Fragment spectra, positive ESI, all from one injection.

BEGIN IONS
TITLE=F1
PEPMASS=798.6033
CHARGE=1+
184.0728 202 C5H15NO4P+
185.0764 10
186.0779 9
764.5963 145
798.6008 999 precursor
END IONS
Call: Ion formula C45H85NO8P+; adduct and structure open. Class: Glycerophospholipids. (p = 0.93). Observed at 407 s.

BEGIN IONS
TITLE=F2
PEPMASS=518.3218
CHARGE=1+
104.1069 43 C5H14NO+
146.9801 27
184.0728 113
185.0757 17
313.2730 48 C19H37O3+
459.2472 423 C21H41NaO7P+
496.3378 26
497.3413 32
518.3208 999 precursor
END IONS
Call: [M+Na]+ of LPC 16:0, C24H50NO7P. (p = 0.92). Observed at 93 s.

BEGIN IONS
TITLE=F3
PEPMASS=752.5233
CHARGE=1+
132.1366 27
184.0726 250 C5H15NO4P+
557.1550 29
571.3735 220 C31H56O7P+
590.4510 32
608.4630 262
614.1817 195
616.1768 240
630.4455 430
674.2323 42
676.2399 18
750.1031 19
752.5206 999 precursor
END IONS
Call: PC 34:5, C42H74NO8P, [M+H]+; phosphatidylcholine by its class-specific fragments. Observed at 314 s.

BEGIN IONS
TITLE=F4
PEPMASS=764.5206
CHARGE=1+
184.0727 183 C5H15NO4P+
337.2734 81 C21H37O3+
623.5021 999 C41H67O4+
695.4606 55 C39H68O8P+
706.5351 86
754.5333 350
END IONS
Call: Ion formula C43H75NO8P+; adduct and structure open. Class: Glycerophospholipids. (p = 0.99). Observed at 366 s.

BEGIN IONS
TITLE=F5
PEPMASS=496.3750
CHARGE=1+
62.0624 25
104.1069 19 C5H14NO+
124.9975 12
173.0201 16 C3H10O6P+
184.0728 227 C5H15NO4P+
283.1733 45
355.3543 32 C23H47O2+
414.2674 102
446.3758 34
453.3329 168 C23H50O6P+
461.3587 15
478.3321 47
478.3672 133 C25H53NO5P+
478.3949 97
479.3915 13
496.3741 999 precursor
END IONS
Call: Ion formula C25H55NO6P+; adduct and structure open. Class: Glycerophospholipids. (p = 0.93). Observed at 236 s.

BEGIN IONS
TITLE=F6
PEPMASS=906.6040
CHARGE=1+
184.0722 202 C5H15NO4P+
629.5502 999 C41H73O4+
794.5656 80
802.5923 116 C44H85NO9P+
806.5668 440
807.5744 680 C43H84O11P+
808.5726 542
809.5789 260
816.5871 617
862.5314 43
889.5798 137 C47H86O13P+
906.6019 156 precursor
END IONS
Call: The ion is best explained as C47H89NO13P+. Observed at 369 s.

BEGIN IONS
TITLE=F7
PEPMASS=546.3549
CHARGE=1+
104.1071 44 C5H14NO+
146.9821 32 C2H5NaO4P+
313.2726 18 C19H37O3+
341.2365 17
341.3030 38 C21H41O3+
359.2492 29
374.2411 15 C17H38NNaO4P+
401.3003 11
459.2481 89 C21H41NaO7P+
487.2815 276 C23H45NaO7P+
518.3202 149 C24H50NNaO7P+
518.3680 14
518.4219 15
546.3535 999 precursor
END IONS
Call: Ion C26H54NNaO7P+, likely [M+Na]+ of C26H54NO7P; structure open. Class: Glycerophospholipids. (p = 0.97). Observed at 193 s.

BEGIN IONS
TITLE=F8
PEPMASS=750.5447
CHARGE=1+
184.0726 30 C5H15NO4P+
364.2603 157
387.2889 412 C25H39O3+
510.2962 26 C27H45NO6P+
609.5214 111
718.5731 163
750.5422 999 precursor
END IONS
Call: Ion formula C43H77NO7P+; adduct and structure open. Class: Glycerophospholipids. (p = 1.00). Observed at 423 s.

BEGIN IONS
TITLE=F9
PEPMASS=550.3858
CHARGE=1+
184.0730 465 C5H15NO4P+
327.2018 39
506.3622 20 C26H53NO6P+
532.3757 48 C28H55NO6P+
533.2866 25
540.4487 113
550.3874 999 precursor
END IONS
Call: [M+H]+ of LPC 20:1, C28H56NO7P (rule-based lipid annotation). Observed at 146 s.

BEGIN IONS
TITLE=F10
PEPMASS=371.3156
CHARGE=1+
57.0711 110 C4H9+
59.0637 177
71.0867 139 C5H11+
100.0402 103
101.0596 147 C5H9O2+
111.0431 178 C6H7O2+
129.0545 742 C6H9O3+
147.0650 861 C6H11O4+
165.1406 82
171.0989 96
215.1704 54
222.1176 68
241.1790 337 C14H25O3+
256.2625 66
259.1906 559 C14H27O4+
270.1515 60
282.1331 61
323.2119 57
325.2776 66
326.3433 829
347.3586 102
354.2086 86
354.3388 185
365.1343 253
365.1899 52
365.2695 70
365.3024 638
371.3146 999 precursor
END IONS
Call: Ion C22H43O4+, likely [M+H]+ of C22H42O4; structure open. Class: Fatty Acyls. (p = 0.95). Observed at 255 s.
Possible structures for C22H42O4 [M+H]+ (probability): Di(2-ethylhexyl) adipate, CCCCC(CC)COC(=O)CCCCC(=O)OCC(CC)CCCC (0.30); Dioctyl adipate, CCCCCCCCOC(=O)CCCCC(=O)OCCCCCCCC (0.11); other (0.59)

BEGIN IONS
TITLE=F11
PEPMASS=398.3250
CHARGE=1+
85.0288 100 C4H5O2+
101.0225 46 C4H5O3+
107.0853 76 C8H11+
111.0439 39 C6H7O2+
119.0851 290 C9H11+
120.0879 165
129.0532 90 C6H9O3+
133.0633 209 C9H9O+
133.0984 43
134.0663 137
135.0793 469 C9H11O+
136.0831 285
145.0995 46
146.1030 46
149.0941 97
150.0976 40
161.0985 47
171.1155 39 C13H15+
200.1121 78
207.1008 250 C12H15O3+
208.1043 243
263.1279 189
264.1302 237
274.2730 551 C16H36NO2+
300.2582 40
317.1121 99
339.2513 69 C20H35O4+
398.3255 999 precursor
END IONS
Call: Ion formula C23H44NO4+; adduct and structure open. Class: Fatty Acyls. Possibly formed in the source. (p = 0.91). Observed at 68 s.

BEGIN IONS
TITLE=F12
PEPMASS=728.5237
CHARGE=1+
184.0723 506 C5H15NO4P+
518.4959 50
524.4959 65
614.1810 46
617.1775 22
648.4641 55 C34H67NO8P+
648.4905 142 C35H71NO7P+
703.5576 334
704.5655 393
707.3795 44
707.5608 514
719.5701 324
720.1562 30
728.5208 999 precursor
END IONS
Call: Level 3: PC 32:3 | C40H74NO8P | [M+H]+. Observed at 322 s.

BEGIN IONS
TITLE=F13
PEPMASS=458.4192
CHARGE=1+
57.0710 9 C4H9+
149.0228 9
156.1381 51 C9H18NO+
174.1471 139 C9H20NO2+
325.3096 180 C21H41O2+
440.4075 20 C27H54NO3+
441.3947 13 C27H53O4+
458.4183 999 precursor
END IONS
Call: Ion formula C27H56NO4+; adduct and structure open. Class: Fatty Acyls. (p = 0.99). Observed at 310 s.

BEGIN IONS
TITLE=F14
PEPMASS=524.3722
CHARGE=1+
124.9997 47 C2H6O4P+
184.0732 999 C5H15NO4P+
506.3602 100 C26H53NO6P+
510.3561 41 C25H53NO7P+
524.3698 884 precursor
END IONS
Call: Ion formula C26H55NO7P+; adduct and structure open. Class: Glycerophospholipids. (p = 1.00). Observed at 132 s.

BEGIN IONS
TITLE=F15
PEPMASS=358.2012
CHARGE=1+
135.0797 124 C9H11O+
161.0955 121 C11H13O+
191.1055 690 C12H15O2+ from *C(C)(C)c1ccc(OCC2CO2)cc1
341.0932 65
358.2004 999 precursor
END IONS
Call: C21H24O4, seen as [M+NH4]+. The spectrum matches Bisphenol A diglycidyl ether, CC(C)(c1ccc(OCC2CO2)cc1)c1ccc(OCC2CO2)cc1 (MSI level 2). Belongs to Benzene and substituted derivatives. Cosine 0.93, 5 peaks. Observed at 41 s.

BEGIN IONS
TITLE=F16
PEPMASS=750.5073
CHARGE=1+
184.0729 453 C5H15NO4P+
616.1769 31
656.1753 38
698.1821 28
698.4979 37
717.5528 646
750.5070 999 precursor
END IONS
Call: [M+H]+ of PC 34:6, C42H72NO8P (rule-based lipid annotation). Observed at 306 s.

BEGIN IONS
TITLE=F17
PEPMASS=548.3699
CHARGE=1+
104.1071 39 C5H14NO+
119.0849 11 C9H11+
184.0729 148 C5H15NO4P+
327.2910 14 C20H39O3+
473.2638 136
489.2373 37
530.3600 57 C28H53NO6P+
531.2728 35
532.3373 164 C27H51NO7P+
548.3704 999 precursor
END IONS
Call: Lipid: LPC 20:2 (C28H54NO7P, [M+H]+). Observed at 121 s.

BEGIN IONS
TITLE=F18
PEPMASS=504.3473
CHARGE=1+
124.9993 124 C2H6O4P+
184.0726 999 C5H15NO4P+
313.2722 119 C19H37O3+
363.2879 50 C23H39O3+
419.2574 40
478.3282 191 C24H49NO6P+
496.3384 275
504.3431 361 precursor
END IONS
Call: Ion C26H51NO6P+, likely [M+H]+ of C26H50NO6P; structure open. Class: Glycerophospholipids. (p = 0.94). Observed at 105 s.

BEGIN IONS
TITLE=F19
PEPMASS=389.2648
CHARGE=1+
131.0851 52 C10H11+
133.1002 63 C10H13+
145.1005 49 C11H13+
147.1166 71 C11H15+
157.0999 60 C12H13+
159.1158 131 C12H15+
199.1469 66 C15H19+
253.1947 223 C19H25+
254.2026 92
271.2054 70 C19H27O+
307.2413 83 C23H31+
325.2525 64 C23H33O+
335.2367 128 C24H31O+
353.2474 811 C24H33O2+
371.2581 965 C24H35O3+
389.2675 999 precursor
END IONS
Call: Ion formula C24H37O4+; adduct and structure open. Class: Steroids and steroid derivatives. (p = 1.00). Observed at 292 s.

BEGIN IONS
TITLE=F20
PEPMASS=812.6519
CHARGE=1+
184.0728 999 C5H15NO4P+
185.0758 353
186.0774 130
810.0040 97
END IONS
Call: The ion is best explained as C47H91NO7P+. Observed at 417 s.

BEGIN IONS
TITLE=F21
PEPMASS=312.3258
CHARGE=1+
57.0696 9 C4H9+
102.0901 10 C5H12NO+
127.0885 11
130.1175 9
183.1058 13
256.2623 208 C16H34NO+
295.1928 44
295.2261 14
312.3250 999 precursor
END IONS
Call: Ion C20H42NO+, likely [M+H]+ of C20H41NO; structure open. (p = 0.93). Observed at 226 s.

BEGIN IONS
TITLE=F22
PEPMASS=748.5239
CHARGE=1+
131.0846 19 C10H11+
159.1134 18
184.0733 254 C5H15NO4P+
185.0768 47
186.0803 25
203.1787 28 C15H23+
269.2271 22 C20H29+
290.2888 15
361.2749 372 C23H37O3+
388.2610 246
484.2817 32 C25H43NO6P+
579.5371 60
607.5107 222 C41H67O3+
748.5315 999 precursor
END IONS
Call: Ion formula C43H75NO7P+; adduct and structure open. Class: Glycerophospholipids. (p = 1.00). Observed at 382 s.

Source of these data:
Organism or sample type: Mus musculus
Preparation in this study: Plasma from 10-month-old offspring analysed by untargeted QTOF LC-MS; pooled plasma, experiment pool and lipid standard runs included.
Sample metadata: treatment: maternal Western high-fat diet, no BPA; time: 10 months; material: plasma
Study: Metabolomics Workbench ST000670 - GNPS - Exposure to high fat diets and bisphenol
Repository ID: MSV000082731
